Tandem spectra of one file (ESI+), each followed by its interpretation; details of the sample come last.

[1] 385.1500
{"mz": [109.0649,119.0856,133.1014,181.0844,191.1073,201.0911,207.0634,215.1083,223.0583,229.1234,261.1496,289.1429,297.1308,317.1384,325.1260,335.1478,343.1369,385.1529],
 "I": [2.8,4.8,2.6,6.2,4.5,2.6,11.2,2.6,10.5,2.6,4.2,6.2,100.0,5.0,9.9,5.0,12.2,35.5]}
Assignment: Unknown. Retention time: 6.9 min.

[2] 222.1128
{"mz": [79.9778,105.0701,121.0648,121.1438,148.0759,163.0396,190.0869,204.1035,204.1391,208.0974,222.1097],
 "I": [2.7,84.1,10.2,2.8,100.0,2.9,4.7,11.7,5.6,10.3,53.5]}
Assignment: Not annotated. Retention time: 5.9 min.

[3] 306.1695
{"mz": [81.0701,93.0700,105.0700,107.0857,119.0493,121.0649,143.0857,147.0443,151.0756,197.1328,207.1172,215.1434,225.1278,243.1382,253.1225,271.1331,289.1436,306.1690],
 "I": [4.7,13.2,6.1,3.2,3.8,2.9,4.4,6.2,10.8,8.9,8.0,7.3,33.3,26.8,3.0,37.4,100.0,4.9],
 "ann": ["","C7H9+","C8H9+","C8H11+","","","C11H11+","","","C15H17+","C16H15+ loss of CH9NO4","","C16H17O+ loss of CH7NO3","C16H19O2+ loss of CH5NO2","C17H17O2+ loss of 2 H2O + NH3","C17H19O3+ loss of H2O + NH3","C17H21O4+ loss of NH3","precursor"]}
Assignment: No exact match. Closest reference: 11a-Hydroxy-4,4,9-trimethyl-9-vinyl-1,2,3,4,9,10,11,11a-octahydrodibenzo[c,e]oxepine-5,7-dione, C=CC1(C)C=C2C(=O)OC(=O)C3=C(CCCC3(C)C)C2(O)CC1 ([M+NH4]+ 334.2013), shifted by -28.0313 (-C2H4). 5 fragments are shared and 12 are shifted. Likely C17H20O4, observed as [M+NH4]+. The formula is firmer than the structure. Retention time: 7.1 min.

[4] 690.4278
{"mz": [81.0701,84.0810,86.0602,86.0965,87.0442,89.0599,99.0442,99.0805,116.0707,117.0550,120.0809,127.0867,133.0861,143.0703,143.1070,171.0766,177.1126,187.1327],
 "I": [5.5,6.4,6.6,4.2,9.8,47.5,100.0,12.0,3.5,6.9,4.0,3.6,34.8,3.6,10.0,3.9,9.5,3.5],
 "ann": ["C6H9+","","","","C4H7O2+","C4H9O2+","C5H7O2+","C6H11O+","","C5H9O3+","","","C6H13O3+","","C8H15O2+","","C8H17O4+",""]}
Assignment: Likely formula C31H60O15 ([M+NH4]+, ion C31H64NO15+). Class: Organooxygen compounds. Estimated probability 0.98. Retention time: 6.9 min.
Structure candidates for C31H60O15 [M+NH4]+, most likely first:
C#CCOCCOCCOCCOCCOCCOCCOCCOCCOCCOCCOCCOCCOCCOCCO (0.19)
C=CC(=O)OCCOCCOCCOCCOCCOCCOCCOCCOCCOCCOCCOCCOCCOCC (0.06)
other (0.75)

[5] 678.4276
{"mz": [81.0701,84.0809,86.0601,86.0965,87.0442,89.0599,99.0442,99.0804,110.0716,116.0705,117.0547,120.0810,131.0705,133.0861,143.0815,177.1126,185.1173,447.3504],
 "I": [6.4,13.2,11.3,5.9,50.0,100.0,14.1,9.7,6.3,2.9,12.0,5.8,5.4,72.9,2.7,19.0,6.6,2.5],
 "ann": ["C6H9+","","","","C4H7O2+","C4H9O2+","C5H7O2+","C6H11O+","","","C5H9O3+","","C6H11O3+","C6H13O3+","","C8H17O4+","C10H17O3+",""]}
Assignment: Likely formula C30H60O15 ([M+NH4]+, ion C30H64NO15+). Estimated probability 0.95. Retention time: 6.7 min.

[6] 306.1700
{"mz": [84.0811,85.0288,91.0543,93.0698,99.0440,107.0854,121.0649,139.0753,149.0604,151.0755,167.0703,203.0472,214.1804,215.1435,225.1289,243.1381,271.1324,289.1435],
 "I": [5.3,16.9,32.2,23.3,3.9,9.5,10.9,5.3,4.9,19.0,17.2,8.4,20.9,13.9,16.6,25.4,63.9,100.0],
 "ann": ["","C4H5O2+","C7H7+","C7H9+","","C8H11+","C8H9O+","C8H11O2+","C9H9O2+","C9H11O2+","C9H11O3+","","","C15H19O+ loss of C2H5NO3","C16H17O+ loss of CH7NO3","C16H19O2+ loss of CH5NO2","C17H19O3+ loss of H2O + NH3","C17H21O4+ loss of NH3"]}
Assignment: Ion formula C17H24NO4+; adduct and structure open. Estimated probability 1.00. Retention time: 6.9 min.

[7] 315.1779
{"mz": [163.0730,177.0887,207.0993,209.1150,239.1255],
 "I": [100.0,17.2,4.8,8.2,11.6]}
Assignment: No annotation. Retention time: 5.8 min.

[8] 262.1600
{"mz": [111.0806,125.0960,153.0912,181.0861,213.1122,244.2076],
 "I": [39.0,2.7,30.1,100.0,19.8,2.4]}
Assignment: Not annotated. Retention time: 6.7 min.

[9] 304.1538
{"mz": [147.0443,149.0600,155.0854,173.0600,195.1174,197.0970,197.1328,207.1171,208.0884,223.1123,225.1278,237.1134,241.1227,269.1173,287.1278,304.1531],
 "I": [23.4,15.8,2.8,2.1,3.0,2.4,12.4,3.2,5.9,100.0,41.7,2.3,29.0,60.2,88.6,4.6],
 "ann": ["C9H7O2+","C9H9O2+","","","","","C15H17+","","","C16H15O+ loss of CH7NO3","C16H17O+ loss of CH5NO3","","C16H17O2+ loss of CH5NO2","C17H17O3+ loss of H2O + NH3","C17H19O4+ loss of NH3","precursor"]}
Assignment: Likely formula C17H18O4 ([M+NH4]+, ion C17H22NO4+). Estimated probability 0.96. Retention time: 7.2 min.

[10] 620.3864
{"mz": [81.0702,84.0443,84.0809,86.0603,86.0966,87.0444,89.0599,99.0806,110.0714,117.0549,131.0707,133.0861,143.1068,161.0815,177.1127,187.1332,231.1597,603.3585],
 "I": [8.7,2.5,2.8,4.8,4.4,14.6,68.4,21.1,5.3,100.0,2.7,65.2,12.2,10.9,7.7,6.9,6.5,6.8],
 "ann": ["C6H9+","","","","","C4H7O2+","C4H9O2+","C6H11O+","","C5H9O3+","","C6H13O3+","C8H15O2+","C7H13O4+","C8H17O4+","C10H19O3+","C12H23O4+","C27H55O14+ loss of NH3"]}
Assignment: Likely formula C27H54O14 ([M+NH4]+, ion C27H58NO14+). Estimated probability 0.99. Retention time: 6.1 min.

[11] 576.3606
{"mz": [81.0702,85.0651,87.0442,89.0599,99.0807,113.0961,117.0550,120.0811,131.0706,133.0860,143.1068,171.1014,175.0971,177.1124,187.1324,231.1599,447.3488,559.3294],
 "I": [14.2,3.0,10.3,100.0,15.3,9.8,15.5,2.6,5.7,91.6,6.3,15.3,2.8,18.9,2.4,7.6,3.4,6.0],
 "ann": ["C6H9+","","C4H7O2+","C4H9O2+","C6H11O+","C7H13O+","C5H9O3+","","C6H11O3+","C6H13O3+","C8H15O2+","C9H15O3+","","C8H17O4+","","C12H23O4+","",""]}
Assignment: Likely formula C25H50O13 ([M+NH4]+, ion C25H54NO13+). Estimated probability 0.98. Retention time: 6.2 min.

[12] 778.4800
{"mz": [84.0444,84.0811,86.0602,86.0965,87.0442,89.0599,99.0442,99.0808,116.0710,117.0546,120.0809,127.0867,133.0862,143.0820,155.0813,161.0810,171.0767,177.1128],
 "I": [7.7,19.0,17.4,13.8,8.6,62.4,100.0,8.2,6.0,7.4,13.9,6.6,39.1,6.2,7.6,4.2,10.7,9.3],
 "ann": ["","","","","C4H7O2+","C4H9O2+","C5H7O2+","C6H11O+","","C5H9O3+","","","C6H13O3+","","","C7H13O4+","","C8H17O4+"]}
Assignment: Likely formula C35H68O17 ([M+NH4]+, ion C35H72NO17+). Estimated probability 0.94. Retention time: 7.1 min.
Structure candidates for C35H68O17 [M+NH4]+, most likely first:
C#CCOCCOCCOCCOCCOCCOCCOCCOCCOCCOCCOCCOCCOCCOCCOCCOCCO (0.16)
other (0.84)

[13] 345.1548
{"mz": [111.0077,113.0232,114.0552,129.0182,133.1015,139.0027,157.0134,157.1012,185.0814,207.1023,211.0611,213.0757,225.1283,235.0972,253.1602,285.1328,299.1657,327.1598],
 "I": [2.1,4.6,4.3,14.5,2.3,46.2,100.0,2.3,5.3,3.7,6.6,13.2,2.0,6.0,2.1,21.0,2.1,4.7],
 "ann": ["","C5H5O3+","","C5H5O4+","","","C6H5O5+","","C9H13O4+","","C10H11O5+","C10H13O5+","","C13H15O4+","","C14H21O6+ loss of C2H4O2","",""]}
Assignment: Ion formula C16H25O8+; adduct and structure open. Class: Carboxylic acids and derivatives. Estimated probability 0.99. Retention time: 7.0 min.

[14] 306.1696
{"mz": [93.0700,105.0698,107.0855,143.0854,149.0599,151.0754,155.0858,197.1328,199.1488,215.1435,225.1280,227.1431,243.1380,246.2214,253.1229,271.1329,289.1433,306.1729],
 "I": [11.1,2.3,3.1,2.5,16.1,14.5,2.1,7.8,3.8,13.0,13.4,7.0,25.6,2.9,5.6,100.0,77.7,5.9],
 "ann": ["C7H9+","","","","C9H9O2+","C9H11O2+","","C15H17+","","C15H19O+ loss of C2H5NO3","C16H17O+ loss of CH7NO3","C16H19O+ loss of CH5NO3","C16H19O2+ loss of CH5NO2","","C17H17O2+ loss of 2 H2O + NH3","C17H19O3+ loss of H2O + NH3","C17H21O4+ loss of NH3","precursor"]}
Assignment: Likely formula C17H20O4 ([M+NH4]+, ion C17H24NO4+). Estimated probability 0.97. Retention time: 6.8 min.

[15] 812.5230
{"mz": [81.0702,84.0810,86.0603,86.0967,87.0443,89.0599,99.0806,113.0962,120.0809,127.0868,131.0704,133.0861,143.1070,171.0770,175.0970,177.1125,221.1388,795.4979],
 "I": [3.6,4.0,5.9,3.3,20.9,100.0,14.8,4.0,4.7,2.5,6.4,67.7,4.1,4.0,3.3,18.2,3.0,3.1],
 "ann": ["","","","","C4H7O2+","C4H9O2+","C6H11O+","C7H13O+","","","C6H11O3+","C6H13O3+","C8H15O2+","","","C8H17O4+","",""]}
Assignment: Likely formula C36H74O18 ([M+NH4]+, ion C36H78NO18+). Class: Organooxygen compounds. Estimated probability 0.90. Retention time: 5.9 min.
Structure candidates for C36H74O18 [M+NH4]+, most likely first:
CCC(COCCOCCOCCOCCOCCO)(COCCOCCOCCOCCOCCO)COCCOCCOCCOCCOCCO (0.30)
CCC(COCCOCCOCCOCCO)(COCCOCCOCCOCCO)COCCOCCOCCOCCOCCOCCOCCO (in silico) (0.05)
CCC(CO)(COCCOCCOCCOCCOCCOCCOCCO)COCCOCCOCCOCCOCCOCCOCCOCCO (in silico) (0.04)
other (0.61)

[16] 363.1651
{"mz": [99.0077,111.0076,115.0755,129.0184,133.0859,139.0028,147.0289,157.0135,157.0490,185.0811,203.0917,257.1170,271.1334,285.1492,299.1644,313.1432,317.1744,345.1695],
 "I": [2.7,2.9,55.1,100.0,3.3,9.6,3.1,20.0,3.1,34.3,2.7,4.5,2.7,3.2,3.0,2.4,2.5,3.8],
 "ann": ["","","C6H11O2+","C5H5O4+","","","","C6H5O5+","","C9H13O4+","","","","","","","",""]}
Assignment: Likely formula C16H26O9 ([M+H]+, ion C16H27O9+). Class: Carboxylic acids and derivatives. Estimated probability 0.94. Retention time: 6.9 min.

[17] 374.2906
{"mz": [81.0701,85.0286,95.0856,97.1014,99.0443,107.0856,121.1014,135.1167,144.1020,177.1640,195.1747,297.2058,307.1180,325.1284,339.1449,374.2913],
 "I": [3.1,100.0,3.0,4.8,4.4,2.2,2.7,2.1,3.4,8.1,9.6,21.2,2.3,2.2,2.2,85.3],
 "ann": ["","C4H5O2+","","C7H13+","C5H7O2+","","","","","C13H21+","C13H23O+","C17H29O4+ loss of C3H11NO","","","","precursor"]}
Assignment: CAR 13:0;O, C20H39NO5, [M+H]+; acylcarnitine by its class-specific fragments. Only the carbons, unsaturation and extra oxygens of the chain are known. Retention time: 6.7 min.

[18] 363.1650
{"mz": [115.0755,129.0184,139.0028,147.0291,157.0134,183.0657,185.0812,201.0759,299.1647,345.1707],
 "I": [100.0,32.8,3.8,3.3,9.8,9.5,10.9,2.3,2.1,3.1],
 "ann": ["C6H11O2+","C5H5O4+","","","C6H5O5+","C9H11O4+","C9H13O4+","","",""]}
Assignment: Likely formula C16H26O9 ([M+H]+, ion C16H27O9+). Class: Carboxylic acids and derivatives. Estimated probability 0.98. Retention time: 7.1 min.

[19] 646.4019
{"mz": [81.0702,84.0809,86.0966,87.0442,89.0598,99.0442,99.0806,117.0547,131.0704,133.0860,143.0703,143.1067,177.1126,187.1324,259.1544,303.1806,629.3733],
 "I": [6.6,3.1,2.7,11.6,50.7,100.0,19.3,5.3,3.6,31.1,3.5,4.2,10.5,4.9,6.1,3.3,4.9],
 "ann": ["C6H9+","","","C4H7O2+","C4H9O2+","C5H7O2+","C6H11O+","C5H9O3+","","C6H13O3+","","C8H15O2+","C8H17O4+","C10H19O3+","C13H23O5+","","C29H57O14+ loss of NH3"]}
Assignment: Likely formula C29H56O14 ([M+NH4]+, ion C29H60NO14+). Class: Carboxylic acids and derivatives. Estimated probability 0.99. Retention time: 6.7 min.
Structure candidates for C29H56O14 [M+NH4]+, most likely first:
C#CCOCCOCCOCCOCCOCCOCCOCCOCCOCCOCCOCCOCCOCCO (0.21)
other (0.79)

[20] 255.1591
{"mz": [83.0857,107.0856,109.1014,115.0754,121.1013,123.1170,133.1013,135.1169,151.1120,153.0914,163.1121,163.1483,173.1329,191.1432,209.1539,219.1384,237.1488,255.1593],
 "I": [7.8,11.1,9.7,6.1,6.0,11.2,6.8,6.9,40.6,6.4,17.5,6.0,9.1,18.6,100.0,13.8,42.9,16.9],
 "ann": ["C6H11+","C8H11+","C8H13+","","C9H13+","C9H15+","C10H13+","C10H15+","","","C11H15O+ loss of C3H8O3","C12H19+ loss of C2H4O4","C13H17+ loss of CH6O4","C13H19O+ loss of CH2O2 + H2O","C13H21O2+ loss of CH2O2","C14H19O2+ loss of 2 H2O","C14H21O3+ loss of H2O","precursor"]}
Assignment: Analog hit: a known compound | CC(C(=O)O)=C1CCC2(C)CCC(O)C(C)C2C1=O | [M+H]+ | delta -12.0000 | -C. 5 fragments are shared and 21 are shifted. That gives C14H22O4 ([M+H]+). The formula is firmer than the structure. Retention time: 7.2 min.

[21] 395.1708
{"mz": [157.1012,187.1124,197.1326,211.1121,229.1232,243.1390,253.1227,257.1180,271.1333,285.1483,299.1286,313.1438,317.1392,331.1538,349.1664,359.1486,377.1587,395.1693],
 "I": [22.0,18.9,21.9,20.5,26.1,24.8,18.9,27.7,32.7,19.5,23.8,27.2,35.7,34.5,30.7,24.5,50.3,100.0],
 "ann": ["C12H13+","C13H15O+","C15H17+","C15H15O+","C15H17O2+","C16H19O2+","C17H17O2+","C16H17O3+","C17H19O3+","C18H21O3+","C18H19O4+ loss of C2H8O4","C19H21O4+ loss of CH6O4","C18H21O5+ loss of C2H6O3","C19H23O5+ loss of CH2O2 + H2O","C19H25O6+ loss of CH2O2","C20H23O6+ loss of 2 H2O","C20H25O7+ loss of H2O","precursor"]}
Assignment: Likely formula C20H26O8 ([M+H]+, ion C20H27O8+). Estimated probability 0.94. Retention time: 5.9 min.

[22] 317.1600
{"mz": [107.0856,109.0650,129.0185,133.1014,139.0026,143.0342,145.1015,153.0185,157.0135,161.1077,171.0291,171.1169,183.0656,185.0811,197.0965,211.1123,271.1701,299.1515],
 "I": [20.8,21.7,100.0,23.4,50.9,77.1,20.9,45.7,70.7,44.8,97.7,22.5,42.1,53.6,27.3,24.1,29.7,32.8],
 "ann": ["C8H11+","C7H9O+","C5H5O4+","C10H13+","","C6H7O4+","C11H13+","C7H5O4+","C6H5O5+","","C7H7O5+","C13H15+","C9H11O4+","C9H13O4+","C14H13O+","","",""]}
Assignment: Ion formula C15H25O7+; adduct and structure open. Estimated probability 0.91. Retention time: 7.1 min.

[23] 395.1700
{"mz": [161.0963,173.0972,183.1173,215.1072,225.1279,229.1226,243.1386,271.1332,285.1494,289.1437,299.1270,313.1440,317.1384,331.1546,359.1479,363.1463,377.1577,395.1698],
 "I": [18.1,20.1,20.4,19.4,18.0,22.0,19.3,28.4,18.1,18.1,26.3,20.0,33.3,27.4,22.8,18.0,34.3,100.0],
 "ann": ["C11H13O+","C12H13O+","C14H15+","C14H15O2+","C16H17O+","C15H17O2+","C16H19O2+","C17H19O3+","C18H21O3+","C17H21O4+","C18H19O4+ loss of C2H8O4","C19H21O4+ loss of CH6O4","C18H21O5+ loss of C2H6O3","C19H23O5+ loss of CH2O2 + H2O","C20H23O6+ loss of 2 H2O","C19H23O7+ loss of CH4O","C20H25O7+ loss of H2O","precursor"]}
Assignment: Likely formula C20H26O8 ([M+H]+, ion C20H27O8+). Estimated probability 0.95. Retention time: 5.7 min.

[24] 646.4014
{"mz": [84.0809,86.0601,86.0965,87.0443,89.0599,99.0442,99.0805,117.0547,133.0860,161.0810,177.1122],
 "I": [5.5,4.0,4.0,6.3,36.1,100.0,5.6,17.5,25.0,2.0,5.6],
 "ann": ["","","","C4H7O2+","C4H9O2+","C5H7O2+","C6H11O+","C5H9O3+","C6H13O3+","","C8H17O4+"]}
Assignment: Likely formula C29H56O14 ([M+NH4]+, ion C29H60NO14+). Class: Carboxylic acids and derivatives. Estimated probability 0.97. Retention time: 6.9 min.
Structure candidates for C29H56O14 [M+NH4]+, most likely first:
C#CCOCCOCCOCCOCCOCCOCCOCCOCCOCCOCCOCCOCCOCCO (0.21)
other (0.79)

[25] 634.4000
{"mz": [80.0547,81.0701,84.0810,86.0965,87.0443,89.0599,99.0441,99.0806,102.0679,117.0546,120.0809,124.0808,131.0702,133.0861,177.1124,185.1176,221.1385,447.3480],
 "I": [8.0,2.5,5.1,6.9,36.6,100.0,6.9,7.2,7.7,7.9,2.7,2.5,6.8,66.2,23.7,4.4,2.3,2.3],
 "ann": ["","","","","C4H7O2+","C4H9O2+","C5H7O2+","C6H11O+","","C5H9O3+","","","C6H11O3+","C6H13O3+","C8H17O4+","C10H17O3+","",""]}
Assignment: Ion formula C28H60NO14+; adduct and structure open. Estimated probability 0.99. Retention time: 6.6 min.

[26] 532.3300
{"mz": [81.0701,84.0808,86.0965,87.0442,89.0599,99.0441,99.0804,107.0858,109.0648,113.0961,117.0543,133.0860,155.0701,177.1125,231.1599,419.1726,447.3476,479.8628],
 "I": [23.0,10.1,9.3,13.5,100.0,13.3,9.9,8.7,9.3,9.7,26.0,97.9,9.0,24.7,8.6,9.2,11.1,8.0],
 "ann": ["C6H9+","","","C4H7O2+","C4H9O2+","C5H7O2+","C6H11O+","C8H11+","C7H9O+","C7H13O+","C5H9O3+","C6H13O3+","C8H11O3+","C8H17O4+","C12H23O4+","","",""]}
Assignment: Likely formula C23H46O12 ([M+NH4]+, ion C23H50NO12+). Estimated probability 0.93. Retention time: 6.0 min.

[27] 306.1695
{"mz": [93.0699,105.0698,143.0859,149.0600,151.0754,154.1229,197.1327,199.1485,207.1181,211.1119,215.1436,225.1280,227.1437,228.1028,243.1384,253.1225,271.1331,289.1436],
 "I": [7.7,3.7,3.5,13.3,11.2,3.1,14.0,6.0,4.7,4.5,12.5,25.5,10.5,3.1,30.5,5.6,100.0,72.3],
 "ann": ["C7H9+","C8H9+","C11H11+","","","","C15H17+","","C16H15+ loss of CH9NO4","C15H15O+ loss of C2H9NO3","","C16H17O+ loss of CH7NO3","C16H19O+ loss of CH5NO3","","C16H19O2+ loss of CH5NO2","C17H17O2+ loss of 2 H2O + NH3","C17H19O3+ loss of H2O + NH3","C17H21O4+ loss of NH3"]}
Assignment: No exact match. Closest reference: 11a-Hydroxy-4,4,9-trimethyl-9-vinyl-1,2,3,4,9,10,11,11a-octahydrodibenzo[c,e]oxepine-5,7-dione, C=CC1(C)C=C2C(=O)OC(=O)C3=C(CCCC3(C)C)C2(O)CC1 ([M+NH4]+ 334.2013), shifted by -28.0313 (-C2H4). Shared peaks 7, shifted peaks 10. That gives C17H20O4 ([M+NH4]+). The scaffold is a hypothesis. Retention time: 7.0 min.

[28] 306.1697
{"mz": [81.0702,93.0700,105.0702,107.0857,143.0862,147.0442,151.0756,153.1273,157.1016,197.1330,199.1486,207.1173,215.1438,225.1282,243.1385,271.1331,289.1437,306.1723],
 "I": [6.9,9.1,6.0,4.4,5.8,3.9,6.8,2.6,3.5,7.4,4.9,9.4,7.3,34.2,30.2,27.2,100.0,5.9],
 "ann": ["","C7H9+","C8H9+","C8H11+","C11H11+","","","","C12H13+","C15H17+","","C16H15+ loss of CH9NO4","","C16H17O+ loss of CH7NO3","C16H19O2+ loss of CH5NO2","C17H19O3+ loss of H2O + NH3","C17H21O4+ loss of NH3","precursor"]}
Assignment: Level 3: related to the [M+NH4]+ ion of 11a-Hydroxy-4,4,9-trimethyl-9-vinyl-1,2,3,4,9,10,11,11a-octahydrodibenzo[c,e]oxepine-5,7-dione, C=CC1(C)C=C2C(=O)OC(=O)C3=C(CCCC3(C)C)C2(O)CC1, with -C2H4 (-28.0313 Da). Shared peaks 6, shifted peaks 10. So [M+NH4]+ of C17H20O4. The formula is firmer than the structure. Retention time: 7.2 min.

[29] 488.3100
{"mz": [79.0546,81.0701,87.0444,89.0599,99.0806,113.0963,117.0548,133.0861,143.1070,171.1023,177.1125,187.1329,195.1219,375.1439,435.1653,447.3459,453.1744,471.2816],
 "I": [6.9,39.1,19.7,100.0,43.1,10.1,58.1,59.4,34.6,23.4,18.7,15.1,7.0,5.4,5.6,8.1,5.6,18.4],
 "ann": ["C6H7+","C6H9+","C4H7O2+","C4H9O2+","C6H11O+","C7H13O+","C5H9O3+","C6H13O3+","C8H15O2+","C9H15O3+","C8H17O4+","C10H19O3+","C8H19O5+","","","","","C21H43O11+ loss of NH3"]}
Assignment: Likely formula C21H42O11 ([M+NH4]+, ion C21H46NO11+). Estimated probability 0.96. Retention time: 5.9 min.

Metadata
Source given for the study: environmental samples
Mass spectrometer: Q Exactive
Study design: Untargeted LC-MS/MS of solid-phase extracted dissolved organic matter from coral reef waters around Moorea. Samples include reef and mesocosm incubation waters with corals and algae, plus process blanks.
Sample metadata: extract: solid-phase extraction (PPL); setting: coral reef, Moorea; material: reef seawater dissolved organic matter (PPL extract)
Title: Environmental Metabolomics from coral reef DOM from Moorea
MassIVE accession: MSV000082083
